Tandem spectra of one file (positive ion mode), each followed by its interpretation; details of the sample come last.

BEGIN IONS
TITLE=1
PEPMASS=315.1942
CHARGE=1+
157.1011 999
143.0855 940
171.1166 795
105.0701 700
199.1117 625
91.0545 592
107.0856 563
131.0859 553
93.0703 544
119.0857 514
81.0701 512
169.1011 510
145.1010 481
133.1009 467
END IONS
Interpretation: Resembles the [M+H-H2O]+ spectrum of FA 20:5;O (m/z 301.2162); the precursor differs by +O -H2. That gives C20H27O3+. The formula is firmer than the structure. RT 9.1 min.
Peaks:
- 199.1117: C14H15O+
- 171.1166: C13H15+
- 169.1011: C13H13+
- 157.1011: C12H13+
- 145.1010: C11H13+
- 143.0855: C11H11+
- 133.1009: C10H13+
- 131.0859: C10H11+
- 119.0857: C9H11+
- 107.0856: C8H11+
- 105.0701: C8H9+
- 93.0703: C7H9+
- 91.0545: C7H7+
- 81.0701: C6H9+

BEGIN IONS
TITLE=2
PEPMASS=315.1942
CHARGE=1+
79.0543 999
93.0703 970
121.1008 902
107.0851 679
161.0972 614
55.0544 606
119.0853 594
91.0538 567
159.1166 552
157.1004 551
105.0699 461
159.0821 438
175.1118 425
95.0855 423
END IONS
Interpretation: Likely formula C20H26O3 ([M+H]+, ion C20H27O3+). RT 9.5 min.
Peaks:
- 175.1118: C12H15O+
- 161.0972: C11H13O+
- 159.1166: C12H15+
- 157.1004: C12H13+
- 121.1008: C9H13+
- 119.0853: C9H11+
- 107.0851: C8H11+
- 105.0699: C8H9+
- 95.0855: C7H11+
- 93.0703: C7H9+
- 91.0538: C7H7+
- 79.0543: C6H7+
- 55.0544: C4H7+
Chance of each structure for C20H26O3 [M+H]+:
- 4-Oxoretinoic acid, CC(C=CC1=C(C)C(=O)CCC1(C)C)=CC=CC(C)=CC(=O)O (0.16)
- CC12CCC3C(CCC4C5=C(CCC43C)C(=O)OC5)(CC1=O)C2 (0.06)
- Momilactone A, C=CC1(C)CCC2C(=CC3OC(=O)C4(C)C(=O)CCC2(C)C34)C1 (0.03)
- something else (0.75)

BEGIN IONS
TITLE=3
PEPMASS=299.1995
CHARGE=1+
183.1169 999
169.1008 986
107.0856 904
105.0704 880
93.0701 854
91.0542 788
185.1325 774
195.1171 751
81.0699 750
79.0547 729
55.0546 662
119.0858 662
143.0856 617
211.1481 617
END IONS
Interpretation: The ion is C20H27O2+. RT 9.3 min.
Peaks:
- 211.1481: C16H19+ (loss of C4H8O2)
- 195.1171: C15H15+
- 185.1325: C14H17+
- 183.1169: C14H15+
- 169.1008: C13H13+
- 143.0856: C11H11+
- 119.0858: C9H11+
- 107.0856: C8H11+
- 105.0704: C8H9+
- 93.0701: C7H9+
- 91.0542: C7H7+
- 81.0699: C6H9+
- 79.0547: C6H7+
- 55.0546: C4H7+

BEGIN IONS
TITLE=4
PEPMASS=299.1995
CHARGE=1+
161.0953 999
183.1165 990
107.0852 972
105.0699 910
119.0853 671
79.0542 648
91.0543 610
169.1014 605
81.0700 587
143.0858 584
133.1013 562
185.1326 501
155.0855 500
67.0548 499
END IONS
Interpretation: The ion is C20H27O2+. RT 9.3 min.
Peaks:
- 185.1326: C14H17+
- 183.1165: C14H15+
- 169.1014: C13H13+
- 161.0953: C11H13O+
- 155.0855: C12H11+
- 143.0858: C11H11+
- 133.1013: C10H13+
- 119.0853: C9H11+
- 107.0852: C8H11+
- 105.0699: C8H9+
- 91.0543: C7H7+
- 81.0700: C6H9+
- 79.0542: C6H7+
- 67.0548: C5H7+

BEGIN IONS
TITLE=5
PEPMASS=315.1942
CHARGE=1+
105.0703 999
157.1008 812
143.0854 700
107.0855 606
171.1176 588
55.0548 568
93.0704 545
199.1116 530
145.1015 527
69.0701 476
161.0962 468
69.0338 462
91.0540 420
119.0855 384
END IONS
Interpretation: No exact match. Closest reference: dehydroabietic acid, CC(C)c1ccc2c(c1)CCC1C(C)(C(=O)O)CCCC21C ([M+H]+ 301.2162), shifted by +13.9793 (+O -H2). Likely C20H26O3, observed as [M+H]+. The link is tentative. RT 9.2 min.
Peaks:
- 199.1116: C14H15O+
- 171.1176: C13H15+
- 161.0962: C11H13O+
- 157.1008: C12H13+
- 145.1015: C11H13+
- 143.0854: C11H11+
- 119.0855: C9H11+
- 107.0855: C8H11+
- 105.0703: C8H9+
- 93.0704: C7H9+
- 91.0540: C7H7+
- 69.0701: C5H9+
- 69.0338: C4H5O+
- 55.0548: C4H7+

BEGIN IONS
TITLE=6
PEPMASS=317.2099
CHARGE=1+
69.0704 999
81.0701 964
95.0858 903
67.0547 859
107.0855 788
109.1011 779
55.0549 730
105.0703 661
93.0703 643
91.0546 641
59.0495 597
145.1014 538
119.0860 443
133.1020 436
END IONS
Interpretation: Likely formula C20H28O3 ([M+H]+, ion C20H29O3+). RT 9.1 min.
Peaks:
- 145.1014: C11H13+
- 133.1020: C10H13+
- 119.0860: C9H11+
- 109.1011: C8H13+
- 107.0855: C8H11+
- 105.0703: C8H9+
- 95.0858: C7H11+
- 93.0703: C7H9+
- 91.0546: C7H7+
- 81.0701: C6H9+
- 69.0704: C5H9+
- 67.0547: C5H7+
- 59.0495: C3H7O+
- 55.0549: C4H7+
Chance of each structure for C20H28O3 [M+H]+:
- hydroxyretinoate, CC(C=CC1=C(C)C(O)CCC1(C)C)=CC=CC(C)=CC(=O)O (0.39)
- CC(C)c1ccc2c(c1)C(O)CC1C(C)(C(=O)O)CCCC21C (0.09)
- CC1=CC(=O)C2C(C)(C)CCCC2(C)C1CCC1=CCOC1=O (0.06)
- C=C1CC(O)C2C(C)(C)CCCC2(C)C1C=CC1=COCC1=O (0.03)
- something else (0.43)

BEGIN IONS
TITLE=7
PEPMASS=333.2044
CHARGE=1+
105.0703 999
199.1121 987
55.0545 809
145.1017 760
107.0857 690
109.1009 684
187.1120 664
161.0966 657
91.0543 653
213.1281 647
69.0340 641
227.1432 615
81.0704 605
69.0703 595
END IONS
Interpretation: The ion is C20H29O4+. RT 9.2 min.
Peaks:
- 227.1432: C16H19O+
- 213.1281: C15H17O+
- 199.1121: C14H15O+
- 187.1120: C13H15O+
- 161.0966: C11H13O+
- 145.1017: C11H13+
- 109.1009: C8H13+
- 107.0857: C8H11+
- 105.0703: C8H9+
- 91.0543: C7H7+
- 81.0704: C6H9+
- 69.0703: C5H9+
- 69.0340: C4H5O+
- 55.0545: C4H7+

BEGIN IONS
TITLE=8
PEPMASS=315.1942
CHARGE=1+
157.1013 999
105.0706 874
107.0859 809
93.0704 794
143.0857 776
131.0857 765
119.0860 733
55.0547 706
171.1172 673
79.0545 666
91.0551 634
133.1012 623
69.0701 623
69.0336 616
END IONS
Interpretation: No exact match. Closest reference: 9-hydroxy-1,4a-dimethyl-7-propan-2-yl-2,3,4,9,10,10a-hexahydrophenanthrene-1-carboxylic acid, CC(C)c1ccc2c(c1)C(O)CC1C(C)(C(=O)O)CCCC21C ([M+H]+ 317.2111), shifted by -2.0157 (-H2). Ion C20H27O3+, neutral C20H26O3. The link is tentative. RT 9.1 min.
Peaks:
- 171.1172: C13H15+
- 157.1013: C12H13+
- 143.0857: C11H11+
- 133.1012: C10H13+
- 131.0857: C10H11+
- 119.0860: C9H11+
- 107.0859: C8H11+
- 105.0706: C8H9+
- 93.0704: C7H9+
- 91.0551: C7H7+
- 79.0545: C6H7+
- 69.0701: C5H9+
- 55.0547: C4H7+

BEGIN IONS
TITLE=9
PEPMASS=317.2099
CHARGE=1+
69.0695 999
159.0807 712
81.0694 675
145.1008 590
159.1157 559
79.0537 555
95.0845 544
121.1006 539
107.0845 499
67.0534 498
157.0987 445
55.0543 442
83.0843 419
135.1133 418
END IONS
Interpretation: The ion is C20H29O3+. RT 9.4 min.
Peaks:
- 159.0807: C11H11O+
- 145.1008: C11H13+
- 121.1006: C9H13+
- 81.0694: C6H9+
- 79.0537: C6H7+
- 69.0695: C5H9+
- 67.0534: C5H7+
- 55.0543: C4H7+
Chance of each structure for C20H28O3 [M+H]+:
- hydroxyretinoate, CC(C=CC1=C(C)C(O)CCC1(C)C)=CC=CC(C)=CC(=O)O (0.23)
- something else (0.77)

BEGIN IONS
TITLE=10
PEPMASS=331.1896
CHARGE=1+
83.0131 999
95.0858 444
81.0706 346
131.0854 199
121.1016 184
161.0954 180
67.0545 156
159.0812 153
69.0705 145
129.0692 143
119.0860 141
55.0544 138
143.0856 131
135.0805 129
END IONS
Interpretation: Likely formula C20H26O4 ([M+H]+, ion C20H27O4+). RT 9.4 min.
Peaks:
- 161.0954: C11H13O+
- 159.0812: C11H11O+
- 143.0856: C11H11+
- 135.0805: C9H11O+
- 131.0854: C10H11+
- 129.0692: C10H9+
- 121.1016: C9H13+
- 119.0860: C9H11+
- 95.0858: C7H11+
- 83.0131: C4H3O2+
- 81.0706: C6H9+
- 69.0705: C5H9+
- 67.0545: C5H7+
- 55.0544: C4H7+

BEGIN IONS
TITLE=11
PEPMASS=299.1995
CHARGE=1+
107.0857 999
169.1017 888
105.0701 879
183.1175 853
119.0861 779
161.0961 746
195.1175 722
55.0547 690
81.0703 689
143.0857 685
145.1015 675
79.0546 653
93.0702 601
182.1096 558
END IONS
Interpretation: The ion is C20H27O2+. RT 9.2 min.
Peaks:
- 195.1175: C15H15+
- 183.1175: C14H15+
- 182.1096: C14H14+•
- 169.1017: C13H13+
- 161.0961: C11H13O+
- 145.1015: C11H13+
- 143.0857: C11H11+
- 119.0861: C9H11+
- 107.0857: C8H11+
- 105.0701: C8H9+
- 93.0702: C7H9+
- 81.0703: C6H9+
- 79.0546: C6H7+
- 55.0547: C4H7+

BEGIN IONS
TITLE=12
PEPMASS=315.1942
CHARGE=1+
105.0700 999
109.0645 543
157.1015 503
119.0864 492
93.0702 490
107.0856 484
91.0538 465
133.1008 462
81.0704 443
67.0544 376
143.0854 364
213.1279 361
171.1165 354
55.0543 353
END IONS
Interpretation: The ion is C20H27O3+. RT 9.2 min.
Peaks:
- 213.1279: C15H17O+
- 171.1165: C13H15+
- 157.1015: C12H13+
- 143.0854: C11H11+
- 133.1008: C10H13+
- 119.0864: C9H11+
- 109.0645: C7H9O+
- 107.0856: C8H11+
- 105.0700: C8H9+
- 93.0702: C7H9+
- 91.0538: C7H7+
- 81.0704: C6H9+
- 67.0544: C5H7+
- 55.0543: C4H7+

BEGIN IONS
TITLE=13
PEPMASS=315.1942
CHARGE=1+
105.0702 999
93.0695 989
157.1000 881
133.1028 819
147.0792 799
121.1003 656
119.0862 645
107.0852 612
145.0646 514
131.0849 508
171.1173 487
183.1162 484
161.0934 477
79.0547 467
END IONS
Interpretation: The ion is C20H27O3+. RT 9.5 min.
Peaks:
- 183.1162: C14H15+
- 171.1173: C13H15+
- 145.0646: C10H9O+
- 131.0849: C10H11+
- 121.1003: C9H13+
- 119.0862: C9H11+
- 107.0852: C8H11+
- 105.0702: C8H9+
- 93.0695: C7H9+
- 79.0547: C6H7+

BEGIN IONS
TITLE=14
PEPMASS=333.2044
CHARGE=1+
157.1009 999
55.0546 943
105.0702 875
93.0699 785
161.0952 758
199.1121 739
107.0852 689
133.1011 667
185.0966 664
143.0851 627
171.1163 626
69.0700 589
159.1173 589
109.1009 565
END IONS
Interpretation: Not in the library, but it fragments like 9-hydroxy-1,4a-dimethyl-7-propan-2-yl-2,3,4,9,10,10a-hexahydrophenanthrene-1-carboxylic acid (CC(C)c1ccc2c(c1)C(O)CC1C(C)(C(=O)O)CCCC21C) offset by +15.9949 = +O. That gives C20H28O4 ([M+H]+). The link is tentative. RT 9.2 min.
Peaks:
- 199.1121: C14H15O+
- 185.0966: C13H13O+
- 171.1163: C13H15+
- 161.0952: C11H13O+
- 159.1173: C12H15+
- 157.1009: C12H13+
- 143.0851: C11H11+
- 133.1011: C10H13+
- 109.1009: C8H13+
- 107.0852: C8H11+
- 105.0702: C8H9+
- 93.0699: C7H9+
- 69.0700: C5H9+
- 55.0546: C4H7+

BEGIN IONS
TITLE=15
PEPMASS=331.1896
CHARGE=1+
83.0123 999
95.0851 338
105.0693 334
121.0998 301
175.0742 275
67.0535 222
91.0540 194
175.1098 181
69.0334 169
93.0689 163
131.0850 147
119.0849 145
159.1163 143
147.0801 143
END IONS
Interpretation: Likely formula C20H26O4 ([M+H]+, ion C20H27O4+). RT 9.5 min.
Peaks:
- 159.1163: C12H15+
- 147.0801: C10H11O+
- 131.0850: C10H11+
- 119.0849: C9H11+
- 105.0693: C8H9+
- 95.0851: C7H11+
- 93.0689: C7H9+
- 91.0540: C7H7+
- 83.0123: C4H3O2+
- 69.0334: C4H5O+
- 67.0535: C5H7+

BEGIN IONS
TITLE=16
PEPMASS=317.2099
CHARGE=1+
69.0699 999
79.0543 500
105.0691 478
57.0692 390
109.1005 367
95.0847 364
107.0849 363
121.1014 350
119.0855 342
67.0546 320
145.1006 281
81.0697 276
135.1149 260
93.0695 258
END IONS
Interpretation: Likely formula C20H28O3 ([M+H]+, ion C20H29O3+). RT 9.4 min.
Peaks:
- 145.1006: C11H13+
- 121.1014: C9H13+
- 119.0855: C9H11+
- 109.1005: C8H13+
- 107.0849: C8H11+
- 105.0691: C8H9+
- 95.0847: C7H11+
- 93.0695: C7H9+
- 81.0697: C6H9+
- 79.0543: C6H7+
- 69.0699: C5H9+
- 67.0546: C5H7+
- 57.0692: C4H9+
Chance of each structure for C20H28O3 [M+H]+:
- hydroxyretinoate, CC(C=CC1=C(C)C(O)CCC1(C)C)=CC=CC(C)=CC(=O)O (0.28)
- something else (0.72)

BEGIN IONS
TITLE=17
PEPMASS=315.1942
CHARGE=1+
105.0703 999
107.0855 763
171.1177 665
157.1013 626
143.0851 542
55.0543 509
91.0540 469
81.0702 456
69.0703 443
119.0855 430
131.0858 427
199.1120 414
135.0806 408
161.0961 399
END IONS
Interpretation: Level 3: related to the [M+H]+ ion of 9-hydroxy-1,4a-dimethyl-7-propan-2-yl-2,3,4,9,10,10a-hexahydrophenanthrene-1-carboxylic acid, CC(C)c1ccc2c(c1)C(O)CC1C(C)(C(=O)O)CCCC21C, with -H2 (-2.0157 Da). So [M+H]+ of C20H26O3. The formula is firmer than the structure. RT 9.2 min.
Peaks:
- 199.1120: C14H15O+
- 171.1177: C13H15+
- 161.0961: C11H13O+
- 157.1013: C12H13+
- 143.0851: C11H11+
- 135.0806: C9H11O+
- 131.0858: C10H11+
- 119.0855: C9H11+
- 107.0855: C8H11+
- 105.0703: C8H9+
- 91.0540: C7H7+
- 81.0702: C6H9+
- 69.0703: C5H9+
- 55.0543: C4H7+

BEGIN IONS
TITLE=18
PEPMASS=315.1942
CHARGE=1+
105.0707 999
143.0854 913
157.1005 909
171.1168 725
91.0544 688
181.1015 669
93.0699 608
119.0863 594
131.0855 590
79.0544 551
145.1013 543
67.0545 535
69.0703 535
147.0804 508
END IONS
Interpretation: The ion is C20H27O3+. RT 9.1 min.
Peaks:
- 181.1015: C14H13+
- 171.1168: C13H15+
- 157.1005: C12H13+
- 147.0804: C10H11O+
- 145.1013: C11H13+
- 143.0854: C11H11+
- 131.0855: C10H11+
- 119.0863: C9H11+
- 105.0707: C8H9+
- 93.0699: C7H9+
- 91.0544: C7H7+
- 79.0544: C6H7+
- 69.0703: C5H9+
- 67.0545: C5H7+

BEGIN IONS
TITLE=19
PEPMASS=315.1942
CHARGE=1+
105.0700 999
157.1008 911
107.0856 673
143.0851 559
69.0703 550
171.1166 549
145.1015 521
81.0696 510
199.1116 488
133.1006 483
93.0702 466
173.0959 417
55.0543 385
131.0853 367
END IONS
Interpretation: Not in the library, but it fragments like 9-hydroxy-1,4a-dimethyl-7-propan-2-yl-2,3,4,9,10,10a-hexahydrophenanthrene-1-carboxylic acid (CC(C)c1ccc2c(c1)C(O)CC1C(C)(C(=O)O)CCCC21C) offset by -2.0157 = -H2. So [M+H]+ of C20H26O3. The formula is firmer than the structure. RT 9.2 min.
Peaks:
- 199.1116: C14H15O+
- 173.0959: C12H13O+
- 171.1166: C13H15+
- 157.1008: C12H13+
- 145.1015: C11H13+
- 143.0851: C11H11+
- 133.1006: C10H13+
- 131.0853: C10H11+
- 107.0856: C8H11+
- 105.0700: C8H9+
- 93.0702: C7H9+
- 81.0696: C6H9+
- 69.0703: C5H9+
- 55.0543: C4H7+

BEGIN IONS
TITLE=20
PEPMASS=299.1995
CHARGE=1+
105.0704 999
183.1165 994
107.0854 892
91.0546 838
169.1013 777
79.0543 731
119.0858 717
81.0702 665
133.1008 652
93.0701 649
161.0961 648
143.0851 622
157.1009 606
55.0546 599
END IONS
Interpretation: The ion is C20H27O2+. RT 9.2 min.
Peaks:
- 183.1165: C14H15+
- 169.1013: C13H13+
- 161.0961: C11H13O+
- 157.1009: C12H13+
- 143.0851: C11H11+
- 133.1008: C10H13+
- 119.0858: C9H11+
- 107.0854: C8H11+
- 105.0704: C8H9+
- 93.0701: C7H9+
- 91.0546: C7H7+
- 81.0702: C6H9+
- 79.0543: C6H7+
- 55.0546: C4H7+

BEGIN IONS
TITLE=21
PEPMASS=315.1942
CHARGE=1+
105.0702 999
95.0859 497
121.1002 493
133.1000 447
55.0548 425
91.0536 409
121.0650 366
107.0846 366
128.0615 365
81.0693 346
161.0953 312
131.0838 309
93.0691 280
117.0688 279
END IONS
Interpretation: The ion is C20H27O3+. RT 9.4 min.
Peaks:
- 161.0953: C11H13O+
- 128.0615: C10H8+•
- 121.0650: C8H9O+
- 107.0846: C8H11+
- 105.0702: C8H9+
- 95.0859: C7H11+
- 93.0691: C7H9+
- 91.0536: C7H7+
- 81.0693: C6H9+
- 55.0548: C4H7+

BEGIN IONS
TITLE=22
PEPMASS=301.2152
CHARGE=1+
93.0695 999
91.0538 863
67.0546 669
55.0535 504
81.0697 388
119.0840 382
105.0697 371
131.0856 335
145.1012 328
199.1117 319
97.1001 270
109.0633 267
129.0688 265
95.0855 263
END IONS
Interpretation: The ion is C20H29O2+. RT 9.5 min.
Peaks:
- 199.1117: C14H15O+
- 145.1012: C11H13+
- 131.0856: C10H11+
- 105.0697: C8H9+
- 95.0855: C7H11+
- 93.0695: C7H9+
- 91.0538: C7H7+
- 81.0697: C6H9+
- 67.0546: C5H7+
- 55.0535: C4H7+

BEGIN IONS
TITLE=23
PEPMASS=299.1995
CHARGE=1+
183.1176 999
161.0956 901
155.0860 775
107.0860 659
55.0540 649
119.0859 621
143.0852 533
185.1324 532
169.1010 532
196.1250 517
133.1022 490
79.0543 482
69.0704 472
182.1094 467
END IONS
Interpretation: The ion is C20H27O2+. RT 9.3 min.
Peaks:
- 196.1250: C15H16+•
- 185.1324: C14H17+
- 183.1176: C14H15+
- 182.1094: C14H14+•
- 169.1010: C13H13+
- 161.0956: C11H13O+
- 155.0860: C12H11+
- 143.0852: C11H11+
- 133.1022: C10H13+
- 119.0859: C9H11+
- 107.0860: C8H11+
- 79.0543: C6H7+
- 69.0704: C5H9+
- 55.0540: C4H7+

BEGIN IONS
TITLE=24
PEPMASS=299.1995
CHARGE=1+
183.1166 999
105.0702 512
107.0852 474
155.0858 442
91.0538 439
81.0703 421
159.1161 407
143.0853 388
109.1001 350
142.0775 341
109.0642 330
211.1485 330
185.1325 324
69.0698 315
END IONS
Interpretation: The ion is C20H27O2+. RT 9.3 min.
Peaks:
- 211.1485: C16H19+ (loss of C4H8O2)
- 185.1325: C14H17+
- 183.1166: C14H15+
- 159.1161: C12H15+
- 155.0858: C12H11+
- 143.0853: C11H11+
- 142.0775: C11H10+•
- 109.0642: C7H9O+
- 107.0852: C8H11+
- 105.0702: C8H9+
- 91.0538: C7H7+
- 81.0703: C6H9+
- 69.0698: C5H9+

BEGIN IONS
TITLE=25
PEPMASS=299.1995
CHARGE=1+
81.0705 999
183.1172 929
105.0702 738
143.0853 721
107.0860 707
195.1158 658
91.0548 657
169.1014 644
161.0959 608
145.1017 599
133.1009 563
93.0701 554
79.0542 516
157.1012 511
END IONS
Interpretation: The ion is C20H27O2+. RT 9.2 min.
Peaks:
- 183.1172: C14H15+
- 169.1014: C13H13+
- 161.0959: C11H13O+
- 157.1012: C12H13+
- 145.1017: C11H13+
- 143.0853: C11H11+
- 133.1009: C10H13+
- 107.0860: C8H11+
- 105.0702: C8H9+
- 93.0701: C7H9+
- 91.0548: C7H7+
- 81.0705: C6H9+
- 79.0542: C6H7+

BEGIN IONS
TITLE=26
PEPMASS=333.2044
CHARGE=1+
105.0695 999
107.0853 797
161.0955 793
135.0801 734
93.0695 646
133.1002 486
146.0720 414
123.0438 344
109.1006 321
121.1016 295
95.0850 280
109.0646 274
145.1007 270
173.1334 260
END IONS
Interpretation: Level 3: related to the [M+H]+ ion of 7-ethenyl-1,4a,7-trimethyl-6-oxo-2,3,4,8,8a,9,10,10a-octahydrophenanthrene-1-carboxylic acid, C=CC1(C)CC2CCC3C(C)(C(=O)O)CCCC3(C)C2=CC1=O, with +O (+15.9949 Da). Ion C20H29O4+, neutral C20H28O4. The formula is firmer than the structure. RT 9.4 min.
Peaks:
- 173.1334: C13H17+
- 161.0955: C11H13O+
- 146.0720: C10H10O+•
- 145.1007: C11H13+
- 135.0801: C9H11O+
- 123.0438: C7H7O2+
- 121.1016: C9H13+
- 109.1006: C8H13+
- 109.0646: C7H9O+
- 107.0853: C8H11+
- 105.0695: C8H9+
- 95.0850: C7H11+
- 93.0695: C7H9+

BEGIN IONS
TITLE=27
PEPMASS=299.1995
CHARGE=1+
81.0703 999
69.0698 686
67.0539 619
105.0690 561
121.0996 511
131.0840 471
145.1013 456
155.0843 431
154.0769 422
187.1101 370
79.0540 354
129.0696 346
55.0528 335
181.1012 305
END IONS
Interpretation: The ion is C20H27O2+. RT 9.5 min.
Peaks:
- 181.1012: C14H13+
- 154.0769: C12H10+•
- 145.1013: C11H13+
- 129.0696: C10H9+
- 105.0690: C8H9+
- 81.0703: C6H9+
- 79.0540: C6H7+
- 69.0698: C5H9+
- 67.0539: C5H7+

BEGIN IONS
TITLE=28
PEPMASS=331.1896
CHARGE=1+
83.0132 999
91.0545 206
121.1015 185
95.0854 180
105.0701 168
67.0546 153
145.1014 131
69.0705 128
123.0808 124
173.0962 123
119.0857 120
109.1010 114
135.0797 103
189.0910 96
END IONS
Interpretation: Likely formula C20H26O4 ([M+H]+, ion C20H27O4+). RT 9.1 min.
Peaks:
- 189.0910: C12H13O2+
- 173.0962: C12H13O+
- 145.1014: C11H13+
- 135.0797: C9H11O+
- 123.0808: C8H11O+
- 121.1015: C9H13+
- 119.0857: C9H11+
- 109.1010: C8H13+
- 105.0701: C8H9+
- 95.0854: C7H11+
- 91.0545: C7H7+
- 83.0132: C4H3O2+
- 69.0705: C5H9+
- 67.0546: C5H7+

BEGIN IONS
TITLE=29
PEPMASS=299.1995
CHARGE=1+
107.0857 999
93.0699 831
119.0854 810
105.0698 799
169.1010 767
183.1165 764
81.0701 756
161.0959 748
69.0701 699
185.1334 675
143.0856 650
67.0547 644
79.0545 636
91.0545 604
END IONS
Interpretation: The ion is C20H27O2+. RT 9.2 min.
Peaks:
- 185.1334: C14H17+
- 183.1165: C14H15+
- 169.1010: C13H13+
- 161.0959: C11H13O+
- 143.0856: C11H11+
- 119.0854: C9H11+
- 107.0857: C8H11+
- 105.0698: C8H9+
- 93.0699: C7H9+
- 91.0545: C7H7+
- 81.0701: C6H9+
- 79.0545: C6H7+
- 69.0701: C5H9+
- 67.0547: C5H7+

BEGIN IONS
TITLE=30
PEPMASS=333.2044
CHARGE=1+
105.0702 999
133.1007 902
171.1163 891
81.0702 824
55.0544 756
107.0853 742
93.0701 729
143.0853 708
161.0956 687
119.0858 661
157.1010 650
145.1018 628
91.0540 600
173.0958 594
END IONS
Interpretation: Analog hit: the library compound | CC1=CC(=O)C(=O)C(C)CC(CO)C(C)CC2C=C(C)C2CC1 | [M+H]+ | delta +13.9793 | +O -H2. Likely C20H28O4, observed as [M+H]+. Treat the relationship as a lead only. RT 9.3 min.
Peaks:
- 173.0958: C12H13O+
- 171.1163: C13H15+
- 161.0956: C11H13O+
- 157.1010: C12H13+
- 145.1018: C11H13+
- 143.0853: C11H11+
- 133.1007: C10H13+
- 119.0858: C9H11+
- 107.0853: C8H11+
- 105.0702: C8H9+
- 93.0701: C7H9+
- 91.0540: C7H7+
- 81.0702: C6H9+
- 55.0544: C4H7+

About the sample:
Species: Sandwithia guyanensis
Instrument: 6520 Quadrupole Time-of-Flight LC/MS
Preparation in this study: Bark extract fractionated chromatographically; fractions analysed by LC-MS/MS in positive mode on an Agilent 6520 QTOF.
Fraction: F9
Material: bark
Project: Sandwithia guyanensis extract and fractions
